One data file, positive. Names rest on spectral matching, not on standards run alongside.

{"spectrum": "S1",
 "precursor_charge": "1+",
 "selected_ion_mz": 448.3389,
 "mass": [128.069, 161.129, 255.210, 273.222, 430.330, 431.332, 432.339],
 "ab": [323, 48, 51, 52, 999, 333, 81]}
Composition C27H46NO4+; not identified further. Likely class: Steroids and steroid derivatives. Observed at 4.5 min.
Annotated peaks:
- 128.069 = C6H10NO2+
- 255.210 = C19H27+
- 273.222 = C19H29O+
- 430.330 = C27H44NO3+ (loss of H2O)

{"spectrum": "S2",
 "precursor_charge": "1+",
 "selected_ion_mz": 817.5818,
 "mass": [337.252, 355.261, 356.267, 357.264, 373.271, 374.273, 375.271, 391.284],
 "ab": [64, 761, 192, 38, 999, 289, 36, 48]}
Composition C48H81O10+; not identified further. Likely class: Steroids and steroid derivatives. Observed at 5.1 min.
Annotated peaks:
- 337.252 = C24H33O+
- 355.261 = C24H35O2+
- 373.271 = C24H37O3+
- 391.284 = C24H39O4+
Ranked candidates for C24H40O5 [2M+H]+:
- cholic acid, CC(CCC(=O)O)C1CCC2C3C(O)CC4CC(O)CCC4(C)C3CC(O)C12C 0.30
- not listed 0.70

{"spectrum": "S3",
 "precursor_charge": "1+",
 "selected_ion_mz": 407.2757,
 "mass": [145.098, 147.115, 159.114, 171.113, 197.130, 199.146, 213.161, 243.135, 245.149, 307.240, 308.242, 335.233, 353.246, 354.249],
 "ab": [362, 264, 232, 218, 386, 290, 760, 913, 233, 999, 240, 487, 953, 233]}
[M+H]+, C24H38O5, CC(CCC(=O)O)C1CCC2C3C(O)CC4CC(O)CCC4(C)C3CC(=O)C12C, 3-alpha-7-beta-12-keto [level 2]. Compound class: Steroids and steroid derivatives. Observed at 5.2 min.
Annotated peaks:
- 307.240 = C23H31+
- 335.233 = C24H31O+ (loss of H8O4)
- 353.246 = C24H33O2+ (loss of 3 H2O)

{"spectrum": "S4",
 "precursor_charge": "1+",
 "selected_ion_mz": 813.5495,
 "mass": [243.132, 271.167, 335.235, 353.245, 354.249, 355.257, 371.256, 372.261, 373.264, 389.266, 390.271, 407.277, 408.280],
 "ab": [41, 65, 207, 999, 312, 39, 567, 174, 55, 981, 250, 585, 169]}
Composition C48H77O10+; not identified further. Likely class: Steroids and steroid derivatives. Observed at 5.2 min.
Annotated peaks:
- 271.167 = C18H23O2+
- 335.235 = C24H31O+
- 353.245 = C24H33O2+
- 371.256 = C24H35O3+
- 389.266 = C24H37O4+

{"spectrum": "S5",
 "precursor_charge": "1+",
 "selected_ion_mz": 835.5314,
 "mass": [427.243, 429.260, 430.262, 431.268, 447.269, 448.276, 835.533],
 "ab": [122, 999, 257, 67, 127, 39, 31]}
Composition C48H76NaO10+; not identified further. Likely class: Steroids and steroid derivatives. Observed at 5.2 min.

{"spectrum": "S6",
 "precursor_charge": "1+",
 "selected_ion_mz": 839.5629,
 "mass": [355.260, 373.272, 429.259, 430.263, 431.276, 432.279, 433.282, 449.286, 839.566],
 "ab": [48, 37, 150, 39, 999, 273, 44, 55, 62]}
Composition C48H80NaO10+; not identified further. Observed at 5.5 min.

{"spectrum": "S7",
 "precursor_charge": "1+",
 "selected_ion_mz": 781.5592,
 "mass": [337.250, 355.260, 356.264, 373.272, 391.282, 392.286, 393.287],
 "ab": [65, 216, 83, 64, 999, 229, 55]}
Composition C48H77O8+; not identified further. Likely class: Steroids and steroid derivatives. Observed at 5.8 min.
Annotated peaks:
- 337.250 = C24H33O+
- 355.260 = C24H35O2+
- 373.272 = C24H37O3+
- 391.282 = C24H39O4+

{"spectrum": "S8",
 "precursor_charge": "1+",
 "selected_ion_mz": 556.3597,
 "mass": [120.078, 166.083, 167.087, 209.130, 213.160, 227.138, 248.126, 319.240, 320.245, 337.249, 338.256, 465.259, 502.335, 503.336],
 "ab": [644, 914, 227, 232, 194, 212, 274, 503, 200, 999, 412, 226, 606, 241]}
Formula C33H49NO6, ion [M+H]+. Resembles Phe-CA (CC(CCC(=O)NC(Cc1ccccc1)C(=O)O)C1CCC2C3C(O)CC4CC(O)CCC4(C)C3CC(O)C12C) but not peak for peak; possibly an isomer. Observed at 5.8 min.
Annotated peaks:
- 209.130 = C16H17+
- 248.126 = C14H18NO3+
- 319.240 = C24H31+
- 337.249 = C24H33O+
- 502.335 = C33H44NO3+ (loss of 3 H2O)

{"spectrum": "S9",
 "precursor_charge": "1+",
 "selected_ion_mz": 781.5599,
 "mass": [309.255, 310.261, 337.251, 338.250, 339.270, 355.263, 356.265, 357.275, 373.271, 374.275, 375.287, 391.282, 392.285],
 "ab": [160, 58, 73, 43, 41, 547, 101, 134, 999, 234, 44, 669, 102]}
Composition C48H77O8+; not identified further. Likely class: Steroids and steroid derivatives. Observed at 6.0 min.
Annotated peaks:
- 309.255 = C23H33+
- 337.251 = C24H33O+
- 339.270 = C24H35O+
- 355.263 = C24H35O2+
- 357.275 = C24H37O2+
- 373.271 = C24H37O3+
- 375.287 = C24H39O3+
- 391.282 = C24H39O4+

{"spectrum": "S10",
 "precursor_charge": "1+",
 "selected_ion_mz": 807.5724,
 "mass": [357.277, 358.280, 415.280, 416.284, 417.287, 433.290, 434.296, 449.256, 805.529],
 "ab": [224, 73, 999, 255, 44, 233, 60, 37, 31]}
Composition C48H80NaO8+; not identified further. Likely class: Steroids and steroid derivatives. Observed at 6.2 min.

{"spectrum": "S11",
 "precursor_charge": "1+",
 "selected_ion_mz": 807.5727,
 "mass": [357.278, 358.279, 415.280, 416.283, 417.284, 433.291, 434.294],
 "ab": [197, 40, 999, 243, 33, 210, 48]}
Composition C48H80NaO8+; not identified further. Observed at 6.2 min.

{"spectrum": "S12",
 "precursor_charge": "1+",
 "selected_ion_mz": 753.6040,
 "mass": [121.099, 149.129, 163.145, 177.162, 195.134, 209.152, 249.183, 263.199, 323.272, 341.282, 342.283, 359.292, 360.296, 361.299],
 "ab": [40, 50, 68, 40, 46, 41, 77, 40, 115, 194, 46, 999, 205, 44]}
Composition C48H81O6+; not identified further. Likely class: Steroids and steroid derivatives. Observed at 7.3 min.
Annotated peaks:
- 177.162 = C13H21+
- 209.152 = C13H21O2+
- 249.183 = C16H25O2+
- 323.272 = C24H35+
- 341.282 = C24H37O+
- 359.292 = C24H39O2+

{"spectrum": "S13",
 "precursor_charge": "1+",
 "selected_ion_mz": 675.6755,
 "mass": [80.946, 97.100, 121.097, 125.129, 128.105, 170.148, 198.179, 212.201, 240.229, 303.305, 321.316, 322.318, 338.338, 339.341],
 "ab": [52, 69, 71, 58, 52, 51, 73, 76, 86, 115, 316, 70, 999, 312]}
Composition C44H87N2O2+; not identified further. Likely class: Fatty Acyls. Observed at 9.9 min.
Annotated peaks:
- 97.100 = C7H13+
- 121.097 = C4H13N2O2+
- 128.105 = C7H14NO+
- 212.201 = C13H26NO+
- 303.305 = C22H39+
- 321.316 = C22H41O+
- 338.338 = C22H44NO+

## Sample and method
Species: Homo sapiens
Acquired on: maXis
Preparation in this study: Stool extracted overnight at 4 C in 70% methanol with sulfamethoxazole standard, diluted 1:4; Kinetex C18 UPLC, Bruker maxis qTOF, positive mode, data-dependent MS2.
Material: feces
Clinical group: Crohn's disease
Data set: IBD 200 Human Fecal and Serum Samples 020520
Keywords: human, fecal, IBD
